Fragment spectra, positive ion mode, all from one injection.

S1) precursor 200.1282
50.0287 <0.9>, 50.0346 <0.6>, 88.0759 <0.9> (C4H10NO+), 95.0493 <1.6> (C6H7O+), 112.0760 <0.8> (C6H10NO+ (loss of C4H8O2)), 113.0601 <0.9> (C6H9O2+ (loss of C4H9NO)), 140.1071 <13.0> (C8H14NO+ (loss of C2H4O2)), 164.1096 <0.6>, 182.1178 <11.0> (C10H16NO2+ (loss of H2O)), 183.9118 <0.6>, 200.1283 <100.0> (precursor)
Interpretation: Likely formula C10H17NO3 ([M+H]+, ion C10H18NO3+). (p = 0.85). RT = 1.7 min CE 32.
Candidates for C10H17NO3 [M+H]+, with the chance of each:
- O=C(O)CC1(O)CCN2CCCC2C1, p=15%
- none of these, p=85%

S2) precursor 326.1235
107.0492 <20.9> (C7H7O+), 110.0712 <6.4>, 119.0495 <18.5> (C8H7O+), 121.0640 <6.4> (C8H9O+), 123.0441 <35.8> (C7H7O2+), 127.0387 <7.1> (C6H7O3+), 135.0680 <8.7> (C8H9NO+•), 136.0757 <27.0> (C8H10NO+), 144.0653 <6.2> (C6H10NO3+), 147.0441 <21.0> (C9H7O2+), 165.0549 <54.3> (C9H9O3+), 178.0858 <6.7> (C10H12NO2+), 182.0817 <14.0> (C9H12NO3+), 190.0866 <9.9> (C11H12NO2+), 208.0963 <8.5> (C11H14NO3+), 224.0936 <11.0>, 236.0920 <18.9> (C12H14NO4+ (loss of C3H6O3)), 260.0905 <7.3>, 262.1071 <19.7> (C14H16NO4+ (loss of CH2O2 + H2O)), 280.1180 <70.5> (C14H18NO5+ (loss of CH2O2)), 308.1132 <35.8> (C15H18NO6+ (loss of H2O)), 326.1224 <100.0> (precursor)
Interpretation: Ion formula C15H20NO7+; adduct and structure open. (p = 1.00). RT = 1.7 min CE 32.

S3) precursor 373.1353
84.0445 <49.2> (C4H6NO+), 88.0393 <8.6> (C3H6NO2+), 101.0709 <18.7> (C4H9N2O+), 102.0551 <29.1> (C4H8NO2+), 130.0500 <75.3> (C5H8NO3+), 136.0397 <4.7> (C7H6NO2+), 139.0503 <6.6> (C6H7N2O2+), 147.0766 <100.0> (C5H11N2O3+), 155.0829 <3.9>, 181.0610 <24.5> (C8H9N2O3+), 185.0552 <5.6> (C7H9N2O4+), 199.0714 <12.6> (C8H11N2O4+), 209.0556 <7.5> (C9H9N2O4+), 226.0803 <6.2>, 227.0661 <27.8> (C9H11N2O5+), 244.0925 <7.9> (C9H14N3O5+), 262.1028 <6.8> (C9H16N3O6+), 264.0985 <4.7> (C12H14N3O4+), 310.1023 <11.7>, 338.0973 <8.8> (C14H16N3O7+ (loss of H2O + NH3)), 355.1274 <6.0>, 373.1393 <4.2> (precursor)
Interpretation: Ion formula C14H21N4O8+; adduct and structure open. (p = 1.00). RT = 1.7 min CE 32.

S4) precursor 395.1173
98.9758 <3.0>, 110.9755 <9.6>, 123.0531 <14.0> (C4H8N2NaO+), 150.9817 <9.5>, 151.0479 <9.6> (C5H8N2NaO2+), 152.0321 <10.5> (C5H7NNaO3+), 168.9921 <14.1>, 169.0587 <16.6> (C5H10N2NaO3+), 187.0031 <7.6>, 211.0023 <3.5>, 223.0022 <6.6>, 229.0145 <3.5>, 241.0137 <5.7>, 249.0482 <17.0> (C9H10N2NaO5+), 263.0085 <8.8>, 267.0585 <18.4> (C9H12N2NaO6+), 281.0190 <5.4>, 301.0333 <5.3>, 319.0416 <2.7>, 350.0958 <9.4> (C13H17N3NaO7+ (loss of CH3NO)), 378.0907 <12.3> (C14H17N3NaO8+ (loss of NH3)), 395.1197 <100.0> (precursor)
Interpretation: Likely formula C14H20N4O8 ([M+Na]+, ion C14H20N4NaO8+). (p = 0.96). RT = 1.7 min CE 32.
Candidates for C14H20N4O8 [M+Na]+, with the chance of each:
- NC(=O)CCC(NC(=O)C(CC(=O)O)NC(=O)C1CCC(=O)N1)C(=O)O (in silico), p=13%
- none of these, p=87%

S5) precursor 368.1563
84.0444 <4.5> (C4H6NO+), 110.0714 <61.0> (C5H8N3+), 156.0777 <2.3>, 166.0616 <7.9> (C7H8N3O2+), 176.0819 <43.7> (C9H10N3O+), 204.0772 <11.1> (C10H10N3O2+), 221.1034 <100.0> (C10H13N4O2+), 239.1136 <7.6> (C10H15N4O3+), 249.0983 <95.5> (C11H13N4O3+), 257.1256 <2.5>, 267.1090 <13.4> (C11H15N4O4+), 304.1428 <3.0>, 350.1458 <63.2> (C15H20N5O5+ (loss of H2O)), 368.1566 <56.5> (precursor)
Interpretation: Ion formula C15H22N5O6+; adduct and structure open. (p = 1.00). RT = 1.7 min CE 32.
Candidates, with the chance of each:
- CC(O)C(NC(=O)C(Cc1cnc[nH]1)NC(=O)C(N)CCC(=O)O)C(=O)O as [M+H-H2O]+, p=18%
- O=C1CCC(C(=O)NC(Cc2cnc[nH]2)C(=O)NC(CCO)C(=O)O)N1 as [M+H]+ (in silico), p=3%
- none of these, p=79%

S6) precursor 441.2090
72.0810 <4.1> (C4H10N+), 83.0606 <2.6>, 93.0452 <2.0>, 110.0714 <100.0> (C5H8N3+), 138.0663 <9.6> (C6H8N3O+), 164.1182 <32.3> (C9H14N3+), 192.1131 <4.6> (C10H14N3O+), 205.0819 <3.6>, 209.1398 <77.6> (C10H17N4O+), 215.1037 <4.9>, 237.1346 <63.0> (C11H17N4O2+), 334.1500 <5.3> (C15H20N5O4+), 352.1623 <4.6> (C15H22N5O5+ (loss of C3H7NO2)), 423.1936 <2.6>, 441.2085 <37.1> (precursor)
Interpretation: Likely formula C18H28N6O7 ([M+H]+, ion C18H29N6O7+). Class: Polypeptides. (p = 1.00). RT = 1.8 min CE 32.
Candidates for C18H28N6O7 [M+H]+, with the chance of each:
- CC(NC(=O)C(CC(=O)O)NC(=O)C(NC(=O)C(N)Cc1cnc[nH]1)C(C)C)C(=O)O (in silico), p=21%
- none of these, p=79%

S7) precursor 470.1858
123.0527 <1.5> (C4H8N2NaO+), 128.0321 <5.3> (C3H7NNaO3+), 151.0482 <3.2> (C5H8N2NaO2+), 152.0320 <2.3> (C5H7NNaO3+), 169.0585 <4.7> (C5H10N2NaO3+), 209.0900 <4.6> (C8H14N2NaO3+), 227.1004 <9.3> (C8H16N2NaO4+), 237.0848 <3.1> (C9H14N2NaO4+), 255.0953 <2.0> (C9H16N2NaO5+), 256.0903 <2.2> (C8H15N3NaO5+), 292.1261 <1.6>, 296.1200 <1.4> (C8H18N5O7+), 310.1373 <6.9> (C12H21N3NaO5+), 324.1167 <5.8> (C12H19N3NaO6+), 337.1499 <1.3>, 338.1320 <3.4>, 342.1267 <24.3>, 355.1587 <23.9> (C13H24N4NaO6+), 425.1647 <7.6> (C16H26N4NaO8+ (loss of CH3NO)), 452.1779 <1.9>, 453.1569 <5.7>, 470.1858 <100.0> (precursor)
Interpretation: Likely formula C17H29N5O9 ([M+Na]+, ion C17H29N5NaO9+). (p = 0.99). RT = 1.8 min CE 32.
Candidates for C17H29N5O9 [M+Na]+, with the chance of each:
- CC(C)C(NC(=O)C(N)CC(=O)O)C(=O)NC(CO)C(=O)NC(CCC(N)=O)C(=O)O (in silico), p=14%
- none of these, p=86%

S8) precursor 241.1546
58.0654 <1.5> (C3H8N+), 84.0809 <1.2> (C5H10N+), 128.1070 <1.4> (C7H14NO+), 196.0970 <2.5> (C10H14NO3+ (loss of C2H7N)), 241.1548 <100.0> (precursor)
Interpretation: Ion formula C12H21N2O3+; adduct and structure open. (p = 0.99). RT = 1.8 min CE 32.
Candidates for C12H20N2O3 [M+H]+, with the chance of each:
- prop-2-enoyl 3-(dimethylamino)-2-pyrrolidin-1-ylpropanoate, C=CC(=O)OC(=O)C(CN(C)C)N1CCCC1, p=6%
- CCC1NC(=O)C(C)N(C2CCOC2C)C1=O, p=4%
- none of these, p=90%

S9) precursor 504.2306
72.0806 <10.6> (C4H10N+), 84.0445 <17.0> (C4H6NO+), 84.0806 <6.1> (C5H10N+), 85.0339 <5.3>, 86.0967 <9.1> (C5H12N+), 101.0706 <9.8> (C4H9N2O+), 102.0559 <12.2> (C4H8NO2+), 110.0714 <100.0> (C5H8N3+), 129.1018 <7.4> (C6H13N2O+), 130.0502 <41.3> (C5H8NO3+), 132.1011 <9.8> (C6H14NO2+), 147.0762 <82.6> (C5H11N2O3+), 164.1175 <8.6> (C9H14N3+), 181.0618 <10.7> (C8H9N2O3+), 199.0731 <5.6>, 209.0583 <6.6>, 209.1395 <20.6>, 227.0670 <15.6> (C9H11N2O5+), 237.1384 <6.1> (C16H17N2+), 310.1062 <8.1>, 355.1259 <12.8> (C14H19N4O7+), 373.1359 <30.1> (C14H21N4O8+)
Interpretation: Likely formula C20H33N5O10 ([M+H]+, ion C20H34N5O10+). (p = 0.91). RT = 1.8 min CE 32.

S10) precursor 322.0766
56.0500 <5.3> (C3H6N+), 84.0444 <71.6> (C4H6NO+), 85.0285 <10.5> (C4H5O2+), 102.0548 <22.7> (C4H8NO2+), 129.0190 <4.9> (C5H5O4+), 130.0501 <37.0> (C5H8NO3+), 138.0190 <7.2> (C6H4NO3+), 152.0343 <4.0>, 156.0297 <17.7> (C6H6NO4+), 166.0495 <19.3> (C8H8NO3+), 174.0399 <27.1> (C6H8NO5+), 176.0357 <8.3>, 180.0294 <4.3> (C8H6NO4+), 184.0620 <7.8>, 194.0449 <77.1> (C9H8NO4+), 212.0552 <100.0> (C9H10NO5+), 222.0400 <26.5> (C10H8NO5+), 240.0501 <61.8> (C10H10NO6+ (loss of CH6O4)), 258.0605 <77.0> (C10H12NO7+ (loss of CH2O2 + H2O)), 276.0715 <34.7> (C10H14NO8+ (loss of CH2O2)), 286.0545 <15.3>, 304.0660 <8.1> (C11H14NO9+ (loss of H2O))
Interpretation: Ion formula C11H16NO10+; adduct and structure open. Class: Carboxylic acids and derivatives. (p = 1.00). RT = 1.8 min CE 32.

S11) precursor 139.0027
55.0183 <4.2> (C3H3O+ (loss of C3O3)), 68.9973 <100.0> (C3HO2+ (loss of C3H2O2)), 111.0078 <91.7> (C5H3O3+ (loss of CO)), 139.0023 <8.0> (precursor)
Interpretation: Ion formula C6H3O4+; adduct and structure open. (p = 1.00). RT = 1.8 min CE 32.
Candidates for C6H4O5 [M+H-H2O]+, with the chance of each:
- 2-hydroxy-6-oxopyran-4-carboxylic acid, O=C(O)c1cc(O)oc(=O)c1, p=5%
- 4-hydroxy-6-oxopyran-3-carboxylic acid, O=C(O)c1coc(=O)cc1O, p=5%
- 4-hydroxy-6-oxopyran-2-carboxylic acid, O=C(O)c1cc(O)cc(=O)o1, p=4%
- none of these, p=86%

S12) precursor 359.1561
70.0288 <11.8> (C3H4NO+), 70.0652 <7.1> (C4H8N+), 84.0444 <8.2> (C4H6NO+), 84.0809 <3.4>, 87.0554 <100.0> (C3H7N2O+), 110.0716 <13.0> (C5H8N3+), 116.0708 <35.5> (C5H10NO2+), 125.0707 <4.1> (C6H9N2O+), 129.0659 <9.4> (C5H9N2O2+), 130.0503 <3.2>, 159.0773 <3.1>, 171.0765 <20.4> (C7H11N2O3+), 181.0603 <6.2> (C8H9N2O3+), 195.0766 <30.4> (C9H11N2O3+), 196.0605 <48.1> (C9H10NO4+), 212.1031 <16.2> (C9H14N3O3+), 213.0870 <32.7> (C9H13N2O4+), 216.0983 <11.2> (C8H14N3O4+), 227.0664 <13.0> (C9H11N2O5+), 230.1138 <30.3> (C9H16N3O4+), 244.0929 <16.5> (C9H14N3O5+), 359.1563 <12.4> (precursor)
Interpretation: Likely formula C14H22N4O7 ([M+H]+, ion C14H23N4O7+). (p = 1.00). RT = 1.9 min CE 32.
Candidates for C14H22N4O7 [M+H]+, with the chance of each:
- Glu-Asn-Pro, NC(=O)CC(NC(=O)C(N)CCC(=O)O)C(=O)N1CCCC1C(=O)O, p=7%
- NC(=O)CC(NC(=O)CCC(N)C(=O)O)C(=O)N1CCCC1C(=O)O (in silico), p=6%
- none of these, p=87%

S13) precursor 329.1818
72.0808 <21.9> (C4H10N+), 84.0446 <28.2> (C4H6NO+), 84.0808 <28.5> (C5H10N+), 86.0963 <6.0> (C5H12N+), 101.0708 <3.9>, 129.0668 <4.5> (C5H9N2O2+), 129.1023 <100.0> (C6H13N2O+), 130.0865 <12.0> (C6H12NO2+), 132.1022 <4.3> (C6H14NO2+), 139.0860 <4.1> (C7H11N2O+), 147.1134 <12.9> (C6H15N2O2+), 157.0986 <4.0>, 176.0652 <42.1>, 181.0591 <4.4>, 199.0710 <4.3> (C8H11N2O4+), 200.0738 <4.1>, 222.1232 <9.6> (C11H16N3O2+), 227.0649 <3.8>, 240.1341 <39.2> (C11H18N3O3+ (loss of C3H7NO2)), 257.1605 <5.8> (C11H21N4O3+ (loss of C3H4O2)), 258.1447 <23.4> (C11H20N3O4+ (loss of C3H5NO)), 329.1860 <45.7> (precursor)
Interpretation: Ion formula C14H25N4O5+; adduct and structure open. (p = 0.96). RT = 1.9 min CE 32.

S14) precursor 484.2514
84.0446 <13.2> (C4H6NO+), 86.0963 <11.4> (C5H12N+), 101.0710 <27.5> (C4H9N2O+), 110.0714 <45.3> (C5H8N3+), 129.0664 <4.2> (C5H9N2O2+), 156.0476 <4.0>, 156.0770 <100.0> (C6H10N3O2+), 173.1288 <41.9> (C8H17N2O2+), 201.1245 <12.3> (C9H17N2O3+), 220.1188 <8.5>, 221.1030 <14.6>, 231.0417 <2.7>, 248.1144 <12.6> (C11H14N5O2+), 249.0984 <27.0> (C11H13N4O3+), 266.1252 <17.8> (C11H16N5O3+), 267.1091 <37.3> (C11H15N4O4+), 284.1367 <14.4> (C13H20N2O5+•), 329.1826 <5.3> (C14H25N4O5+), 355.0718 <4.1>, 440.1756 <3.5>, 467.2119 <3.7>, 484.2519 <62.5> (precursor)
Interpretation: Likely formula C20H33N7O7 ([M+H]+, ion C20H34N7O7+). Class: Polypeptides. (p = 1.00). RT = 1.9 min CE 32.

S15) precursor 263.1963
86.0964 <73.7> (C5H12N+), 132.1020 <100.0> (C6H14NO2+), 218.0644 <2.1>, 219.0672 <10.8>
Interpretation: Ion formula C12H27N2O4+; adduct and structure open. (p = 1.00). RT = 1.9 min CE 32.

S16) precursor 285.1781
86.0963 <3.1>, 154.0840 <100.0> (C6H13NNaO2+), 154.1124 <4.2>, 154.9440 <2.2>, 268.0802 <3.9>, 268.9781 <15.3>, 270.9713 <7.9>
Interpretation: Ion formula C12H26N2NaO4+; adduct and structure open. (p = 0.98). RT = 2.0 min CE 32.

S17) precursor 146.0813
56.9423 <15.2>, 72.0808 <25.7> (C4H10N+ (loss of C2H2O3)), 74.9531 <19.7>, 81.0335 <41.0> (C5H5O+ (loss of CH7NO2)), 82.0652 <22.6> (C5H8N+ (loss of CH2O2 + H2O)), 83.0495 <27.1> (C5H7O+ (loss of CH5NO2)), 84.0445 <27.0> (C4H6NO+ (loss of C2H6O2)), 87.0440 <25.1> (C4H7O2+ (loss of C2H5NO)), 90.9477 <35.3>, 100.0475 <20.3>, 100.0759 <37.6> (C5H10NO+ (loss of CH2O2)), 100.1122 <32.6>, 102.0548 <22.5> (C4H8NO2+ (loss of C2H4O)), 110.0604 <31.9> (C6H8NO+ (loss of 2 H2O)), 111.0443 <29.3> (C6H7O2+ (loss of H2O + NH3)), 118.0657 <22.6>, 118.9430 <38.0>, 119.0493 <40.8>, 128.0705 <50.3> (C6H10NO2+ (loss of H2O)), 129.0544 <28.5> (C6H9O3+ (loss of NH3)), 136.9543 <15.4>, 146.0824 <100.0> (precursor)
Interpretation: Ion formula C6H12NO3+; adduct and structure open. (p = 0.97). RT = 2.0 min CE 32.

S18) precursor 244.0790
61.0158 <1.0>, 61.0231 <1.0>, 84.0446 <0.6>, 85.0279 <2.4>, 105.1102 <0.5>, 124.0378 <0.7> (C4H7NNaO2+), 129.9973 <0.7>, 143.0314 <1.2> (C4H8NaO4+), 148.0368 <0.5>, 176.0648 <0.8>, 185.0818 <0.8>, 221.0684 <1.2>, 226.0685 <12.1> (C8H13NNaO5+ (loss of H2O)), 244.0791 <100.0> (precursor)
Interpretation: C8H15NO6, [M+Na]+: N-acetylglucosamine or an isomer (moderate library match). CC(O)=NC1C(O)OC(CO)C(O)C1O Alternative with the same formula: N-Acetyl-D-Mannosamine (CC(O)=NC(C=O)C(O)C(O)C(O)CO). RT = 2.0 min CE 32.

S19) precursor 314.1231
84.0443 <3.5>, 87.0316 <3.4>, 107.0494 <11.7> (C7H7O+), 114.0550 <15.1> (C5H8NO2+), 119.0495 <8.3> (C8H7O+), 123.0442 <18.8> (C7H7O2+), 131.0580 <8.4>, 132.0663 <6.1> (C5H10NO3+), 136.0754 <19.7> (C8H10NO+), 147.0447 <10.5> (C9H7O2+), 148.0753 <12.3> (C9H10NO+), 154.0494 <13.5> (C7H8NO3+), 160.0766 <4.7> (C10H10NO+), 165.0549 <27.4> (C9H9O3+), 182.0821 <4.9> (C9H12NO3+), 214.0866 <7.9> (C13H12NO2+), 232.0989 <6.7>, 250.1074 <72.2> (C13H16NO4+ (loss of CH2O2 + H2O)), 268.1195 <11.9>, 278.1020 <74.2> (C14H16NO5+ (loss of 2 H2O)), 296.1134 <100.0> (C14H18NO6+ (loss of H2O)), 300.0652 <7.2>
Interpretation: Likely formula C14H19NO7 ([M+H]+, ion C14H20NO7+). (p = 0.98). RT = 2.0 min CE 32.
Candidates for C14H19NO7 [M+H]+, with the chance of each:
- O=C(O)C(Cc1ccc(O)cc1)NCC1(O)OCC(O)C1O (in silico), p=13%
- O=C(O)C(Cc1ccc(O)cc1)NCC(=O)C(O)C(O)CO (in silico), p=6%
- none of these, p=81%

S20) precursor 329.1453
72.0808 <11.1> (C4H10N+), 84.0443 <40.0> (C4H6NO+), 84.0806 <6.3> (C5H10N+), 98.9842 <2.6>, 101.0710 <19.7> (C4H9N2O+), 102.0549 <18.8> (C4H8NO2+), 129.0662 <3.4>, 129.1021 <10.7> (C6H13N2O+), 130.0500 <70.1> (C5H8NO3+), 130.0862 <6.1> (C6H12NO2+), 147.0765 <100.0> (C5H11N2O3+), 147.1132 <4.4> (C6H15N2O2+), 155.0815 <33.1> (C7H11N2O2+), 182.1287 <2.5>, 183.0767 <21.0> (C8H11N2O3+), 200.1041 <4.8>, 218.1128 <5.0> (C8H16N3O4+), 225.0191 <2.2>, 227.0632 <2.2>, 258.1455 <8.4> (C11H20N3O4+ (loss of C2HNO2)), 311.1338 <4.7>, 329.1494 <4.1> (precursor)
Interpretation: Ion formula C13H21N4O6+; adduct and structure open. Class: Polypeptides. (p = 1.00). RT = 2.1 min CE 32.
Candidates, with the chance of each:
- CC(NC(=O)C1CCC(=O)N1)C(=O)NC(CCC(N)=O)C(=O)O as [M+H]+ (in silico), p=8%
- Glu-Ala-Gln, CC(NC(=O)C(N)CCC(=O)O)C(=O)NC(CCC(N)=O)C(=O)O as [M+H-H2O]+, p=7%
- none of these, p=85%

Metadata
Instrument: Thermo Q Exactive HF-X Orbitrap
Run type: pooled QC
Sample: material: Seminal plasma; chromatography: Reversed phase; Acquity UPLC HSS T3 C18 (100 x 2.1mm, 1.8um)
Title: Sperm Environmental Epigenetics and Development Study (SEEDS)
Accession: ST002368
